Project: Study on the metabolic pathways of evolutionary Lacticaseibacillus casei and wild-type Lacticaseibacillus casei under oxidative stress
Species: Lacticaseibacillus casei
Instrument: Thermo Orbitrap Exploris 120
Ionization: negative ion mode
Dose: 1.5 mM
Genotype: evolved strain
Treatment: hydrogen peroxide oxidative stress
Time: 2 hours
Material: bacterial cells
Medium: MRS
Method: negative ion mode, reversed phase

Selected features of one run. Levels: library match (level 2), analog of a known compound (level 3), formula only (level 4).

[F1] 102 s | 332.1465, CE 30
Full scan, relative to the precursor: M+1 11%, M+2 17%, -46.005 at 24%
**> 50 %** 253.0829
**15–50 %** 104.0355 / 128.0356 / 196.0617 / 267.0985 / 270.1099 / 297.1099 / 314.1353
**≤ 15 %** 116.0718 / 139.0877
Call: Composition C13H22N3O7-; not identified further.
Peaks:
- 104.0355 = C3H6NO3-
- 116.0718 = C5H10NO2-
- 128.0356 = C5H6NO3-
- 139.0877 = C7H11N2O-
- 196.0617 = C9H10NO4-
- 253.0829 = C11H13N2O5- (C2H9NO2 lost)
- 267.0985 = C12H15N2O5- (CH7NO2 lost)
- 270.1099 = C11H16N3O5- (C2H6O2 lost)
- 297.1099 = C13H17N2O6- (H2O + NH3 lost)
- 314.1353 = C13H20N3O6- (H2O lost)

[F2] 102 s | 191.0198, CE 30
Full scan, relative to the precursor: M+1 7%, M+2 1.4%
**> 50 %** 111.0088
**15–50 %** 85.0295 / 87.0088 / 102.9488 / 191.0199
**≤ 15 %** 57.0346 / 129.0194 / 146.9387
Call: Putatively Citric acid (C6H8O7, [M-H]-): O=C(O)CC(O)(CC(=O)O)C(=O)O.
Peaks:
- 57.0346 = C3H5O-
- 85.0295 = C4H5O2-
- 87.0088 = C3H3O3-
- 111.0088 = C5H3O3- (CH4O4 lost)
- 129.0194 = C5H5O4- (CH2O3 lost)
- 191.0199 = C6H7O7- precursor

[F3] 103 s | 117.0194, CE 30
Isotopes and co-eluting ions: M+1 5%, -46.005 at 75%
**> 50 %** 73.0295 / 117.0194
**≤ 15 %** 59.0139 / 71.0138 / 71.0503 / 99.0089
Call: Composition C4H5O4-; not identified further. Possibly formed in the source.
Peaks:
- 59.0139 = C2H3O2- (C2H2O2 lost)
- 71.0138 = C3H3O2- (CH2O2 lost)
- 73.0295 = C3H5O2- (CO2 lost)
- 99.0089 = C4H3O3- (H2O lost)
- 117.0194 = C4H5O4- precursor

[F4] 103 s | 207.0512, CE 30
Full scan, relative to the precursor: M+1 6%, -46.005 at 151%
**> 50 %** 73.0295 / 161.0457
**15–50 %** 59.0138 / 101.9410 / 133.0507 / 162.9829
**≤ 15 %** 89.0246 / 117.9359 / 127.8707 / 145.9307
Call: Composition C7H11O7-; not identified further.
Peaks:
- 59.0138 = C2H3O2-
- 73.0295 = C3H5O2-
- 89.0246 = C3H5O3-
- 133.0507 = C5H9O4- (C2H2O3 lost)
- 161.0457 = C6H9O5- (CH2O2 lost)

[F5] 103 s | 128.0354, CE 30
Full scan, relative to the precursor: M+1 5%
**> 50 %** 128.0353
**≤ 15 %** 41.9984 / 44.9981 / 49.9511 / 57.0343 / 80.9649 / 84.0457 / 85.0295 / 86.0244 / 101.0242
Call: Composition C5H6NO3-; not identified further. Possibly formed in the source.
Peaks:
- 41.9984 = CNO- (C4H6O2 lost)
- 44.9981 = CHO2- (C4H5NO lost)
- 57.0343 = C3H5O- (C2HNO2 lost)
- 84.0457 = C4H6NO- (CO2 lost)
- 85.0295 = C4H5O2- (HNCO lost)
- 86.0244 = C3H4NO2- (C2H2O lost)
- 101.0242 = C4H5O3- (HCN lost)
- 128.0353 = C5H6NO3- precursor

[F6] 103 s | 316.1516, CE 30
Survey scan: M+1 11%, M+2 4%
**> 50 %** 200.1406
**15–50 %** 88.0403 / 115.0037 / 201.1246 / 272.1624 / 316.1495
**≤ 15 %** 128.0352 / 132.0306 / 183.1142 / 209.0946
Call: Composition C13H22N3O6-; not identified further.
Peaks:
- 88.0403 = C3H6NO2-
- 115.0037 = C4H3O4-
- 128.0352 = C5H6NO3-
- 132.0306 = C4H6NO4-
- 183.1142 = C9H15N2O2-
- 200.1406 = C9H18N3O2-
- 201.1246 = C9H17N2O3-
- 272.1624 = C12H22N3O4- (CO2 lost)
- 316.1495 = C13H22N3O6- precursor

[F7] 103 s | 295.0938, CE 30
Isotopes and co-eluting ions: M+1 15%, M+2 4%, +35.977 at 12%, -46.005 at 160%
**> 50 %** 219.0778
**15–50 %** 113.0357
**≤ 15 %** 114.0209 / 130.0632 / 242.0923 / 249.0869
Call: Composition C13H15N2O6-; not identified further.
Peaks:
- 113.0357 = C4H5N2O2-
- 219.0778 = C11H11N2O3- (C2H4O3 lost)

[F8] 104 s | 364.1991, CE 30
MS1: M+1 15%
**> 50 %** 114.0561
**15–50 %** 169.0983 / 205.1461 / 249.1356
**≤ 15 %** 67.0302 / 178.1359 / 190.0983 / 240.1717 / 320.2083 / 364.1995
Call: Composition C17H26N5O4-; not identified further.
Peaks:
- 67.0302 = C3H3N2-
- 114.0561 = C5H8NO2-
- 169.0983 = C8H13N2O2-
- 178.1359 = C10H16N3-
- 190.0983 = C10H12N3O-
- 205.1461 = C11H17N4-
- 240.1717 = C12H22N3O2-
- 249.1356 = C12H17N4O2-
- 320.2083 = C16H26N5O2- (CO2 lost)
- 364.1995 = C17H26N5O4- precursor

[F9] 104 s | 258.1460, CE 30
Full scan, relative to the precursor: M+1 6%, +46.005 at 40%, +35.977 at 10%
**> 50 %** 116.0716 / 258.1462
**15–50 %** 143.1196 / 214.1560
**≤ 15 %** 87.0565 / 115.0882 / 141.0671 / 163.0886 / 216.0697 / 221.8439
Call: Likely formula C11H21N3O4 ([M-H]-, ion C11H20N3O4-).
Chance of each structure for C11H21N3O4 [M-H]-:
- Ala-Ala-Val, CC(N)C(=O)NC(C)C(=O)NC(C(=O)O)C(C)C (49%)
- none of these (51%)
Peaks:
- 87.0565 = C3H7N2O-
- 115.0882 = C5H11N2O-
- 116.0716 = C5H10NO2-
- 141.0671 = C6H9N2O2-
- 143.1196 = C7H15N2O-
- 163.0886 = C9H11N2O- (C2H9NO3 lost)
- 214.1560 = C10H20N3O2- (CO2 lost)
- 258.1462 = C11H20N3O4- precursor

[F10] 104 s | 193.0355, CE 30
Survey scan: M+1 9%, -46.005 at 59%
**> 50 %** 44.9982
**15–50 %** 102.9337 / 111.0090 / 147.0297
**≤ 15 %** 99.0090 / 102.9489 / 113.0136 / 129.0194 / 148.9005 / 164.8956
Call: Composition C6H9O7-; not identified further.
Peaks:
- 44.9982 = CHO2-
- 99.0090 = C4H3O3- (C2H6O4 lost)
- 111.0090 = C5H3O3- (CH6O4 lost)
- 129.0194 = C5H5O4- (CH2O2 + H2O lost)
- 147.0297 = C5H7O5- (CH2O2 lost)

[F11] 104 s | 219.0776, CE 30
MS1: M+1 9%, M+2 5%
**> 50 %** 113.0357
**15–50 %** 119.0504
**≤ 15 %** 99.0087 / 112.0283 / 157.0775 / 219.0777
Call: Composition C11H11N2O3-; not identified further.
Peaks:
- 99.0087 = C4H3O3-
- 113.0357 = C4H5N2O2-
- 119.0504 = C8H7O-
- 157.0775 = C10H9N2- (CH2O3 lost)
- 219.0777 = C11H11N2O3- precursor

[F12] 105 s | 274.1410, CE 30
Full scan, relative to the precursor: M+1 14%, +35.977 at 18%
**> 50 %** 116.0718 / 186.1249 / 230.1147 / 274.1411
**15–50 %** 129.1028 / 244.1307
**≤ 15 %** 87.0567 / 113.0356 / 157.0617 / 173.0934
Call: Likely formula C11H21N3O5 ([M-H]-, ion C11H20N3O5-).
Chance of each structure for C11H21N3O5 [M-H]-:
- Thr-Gly-Val, CC(C)C(NC(=O)CNC(=O)C(N)C(C)O)C(=O)O (45%)
- none of these (55%)
Peaks:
- 87.0567 = C3H7N2O-
- 113.0356 = C4H5N2O2-
- 116.0718 = C5H10NO2-
- 129.1028 = C6H13N2O-
- 157.0617 = C6H9N2O3-
- 173.0934 = C7H13N2O3-
- 186.1249 = C8H16N3O2- (C3H4O3 lost)
- 230.1147 = C9H16N3O4- (C2H4O lost)
- 244.1307 = C10H18N3O4- (CH2O lost)
- 274.1411 = C11H20N3O5- precursor
